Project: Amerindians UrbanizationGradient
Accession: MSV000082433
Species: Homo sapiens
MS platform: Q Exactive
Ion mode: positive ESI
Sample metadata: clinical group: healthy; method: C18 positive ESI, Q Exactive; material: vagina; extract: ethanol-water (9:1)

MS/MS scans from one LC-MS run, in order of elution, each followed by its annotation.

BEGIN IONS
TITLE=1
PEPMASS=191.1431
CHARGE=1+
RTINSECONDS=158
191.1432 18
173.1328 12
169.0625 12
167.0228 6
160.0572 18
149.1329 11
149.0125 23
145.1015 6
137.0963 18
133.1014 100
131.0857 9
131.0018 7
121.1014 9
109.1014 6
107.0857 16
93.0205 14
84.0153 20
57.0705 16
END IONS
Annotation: Ion formula C13H19O+; adduct and structure open.
Annotated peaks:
- 57.0705 C4H9+ (C9H10O lost)
- 107.0857 C8H11+ (C5H8O lost)
- 109.1014 C8H13+ (C5H6O lost)
- 131.0857 C10H11+ (C3H8O lost)
- 137.0963 C9H13O+ (C4H6 lost)
- 145.1015 C11H13+ (C2H6O lost)
- 149.1329 C11H17+ (C2H2O lost)
- 173.1328 C13H17+ (H2O lost)
- 191.1432 C13H19O+ (precursor)
Chance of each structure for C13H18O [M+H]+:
- 4-(6,6-dimethyl-2-bicyclo[3.1.1]hept-2-enyl)but-3-en-2-one, CC(=O)C=CC1=CCC2CC1C2(C)C, p=0.11
- 4-(2,6,6-trimethylcyclohex-2-en-1-ylidene)but-3-en-2-one, CC(=O)C=C=C1C(C)=CCCC1(C)C, p=0.05
- not listed, p=0.84

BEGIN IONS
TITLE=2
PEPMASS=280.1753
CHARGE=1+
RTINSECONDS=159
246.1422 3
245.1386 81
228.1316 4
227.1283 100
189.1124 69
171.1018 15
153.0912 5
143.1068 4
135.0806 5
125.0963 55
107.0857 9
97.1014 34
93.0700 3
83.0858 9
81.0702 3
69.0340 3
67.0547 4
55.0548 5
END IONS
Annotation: Ion C12H26NO6+, likely [M+NH4]+ of C12H22O6; structure open.
Annotated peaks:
- 55.0548 C4H7+
- 67.0547 C5H7+
- 83.0858 C6H11+ (C6H15NO6 lost)
- 97.1014 C7H13+ (C5H13NO6 lost)
- 107.0857 C8H11+ (C4H15NO6 lost)
- 135.0806 C9H11O+ (C3H15NO5 lost)
- 153.0912 C9H13O2+ (C3H13NO4 lost)
- 171.1018 C9H15O3+ (C3H11NO3 lost)
- 189.1124 C9H17O4+ (C3H9NO2 lost)
- 227.1283 C12H19O4+ (2 H2O + NH3 lost)
- 245.1386 C12H21O5+ (H2O + NH3 lost)

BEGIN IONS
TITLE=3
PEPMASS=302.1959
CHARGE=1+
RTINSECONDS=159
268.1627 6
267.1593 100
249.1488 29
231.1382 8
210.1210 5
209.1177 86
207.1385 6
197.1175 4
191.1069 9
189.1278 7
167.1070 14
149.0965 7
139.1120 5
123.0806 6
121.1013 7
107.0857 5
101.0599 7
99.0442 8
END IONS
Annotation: Ion formula C15H28NO5+; adduct and structure open.
Annotated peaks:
- 99.0442 C5H7O2+
- 101.0599 C5H9O2+
- 107.0857 C8H11+ (C7H17NO5 lost)
- 139.1120 C9H15O+ (C6H13NO4 lost)
- 149.0965 C10H13O+ (C5H15NO4 lost)
- 167.1070 C10H15O2+ (C5H13NO3 lost)
- 189.1278 C13H17O+ (C2H11NO4 lost)
- 191.1069 C12H15O2+ (C3H13NO3 lost)
- 207.1385 C13H19O2+ (C2H9NO3 lost)
- 209.1177 C12H17O3+ (C3H11NO2 lost)
- 231.1382 C15H19O2+ (H9NO3 lost)
- 249.1488 C15H21O3+ (2 H2O + NH3 lost)
- 267.1593 C15H23O4+ (H2O + NH3 lost)

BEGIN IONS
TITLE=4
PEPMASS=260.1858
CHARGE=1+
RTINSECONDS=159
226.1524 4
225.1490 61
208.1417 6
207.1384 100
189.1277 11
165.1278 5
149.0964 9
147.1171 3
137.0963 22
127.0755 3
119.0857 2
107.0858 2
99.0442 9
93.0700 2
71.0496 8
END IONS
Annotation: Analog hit: a known compound | CC(C)(O)C1CC=C(CCO)C(O)C1 | [M+NH4]+ | delta +42.0106 | +C2H2O. So [M+NH4]+ of C13H22O4. The scaffold is a hypothesis.
Annotated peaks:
- 93.0700 C7H9+ (C6H17NO4 lost)
- 107.0858 C8H11+ (C5H15NO4 lost)
- 119.0857 C9H11+ (C4H15NO4 lost)
- 137.0963 C9H13O+ (C4H13NO3 lost)
- 147.1171 C11H15+ (C2H11NO4 lost)
- 149.0964 C10H13O+ (C3H13NO3 lost)
- 165.1278 C11H17O+ (C2H9NO3 lost)
- 189.1277 C13H17O+ (H9NO3 lost)
- 207.1384 C13H19O2+ (2 H2O + NH3 lost)
- 225.1490 C13H21O3+ (H2O + NH3 lost)

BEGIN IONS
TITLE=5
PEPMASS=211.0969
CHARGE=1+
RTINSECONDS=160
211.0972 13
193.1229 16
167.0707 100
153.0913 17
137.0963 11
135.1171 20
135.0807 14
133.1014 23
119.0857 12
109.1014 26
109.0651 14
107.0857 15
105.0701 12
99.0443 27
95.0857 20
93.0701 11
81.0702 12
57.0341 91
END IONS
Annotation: Ion formula C11H15O4+; adduct and structure open.
Annotated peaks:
- 57.0341 C3H5O+ (C8H10O3 lost)
- 81.0702 C6H9+ (C5H6O4 lost)
- 93.0701 C7H9+ (C4H6O4 lost)
- 95.0857 C7H11+ (C4H4O4 lost)
- 99.0443 C5H7O2+ (C6H8O2 lost)
- 105.0701 C8H9+ (C3H6O4 lost)
- 107.0857 C8H11+ (C3H4O4 lost)
- 109.0651 C7H9O+ (C4H6O3 lost)
- 109.1014 C8H13+ (C3H2O4 lost)
- 119.0857 C9H11+ (C2H4O4 lost)
- 135.0807 C9H11O+ (C2H4O3 lost)
- 137.0963 C9H13O+ (C2H2O3 lost)
- 153.0913 C9H13O2+ (C2H2O2 lost)
- 167.0707 C9H11O3+ (C2H4O lost)
- 211.0972 C11H15O4+ (precursor)
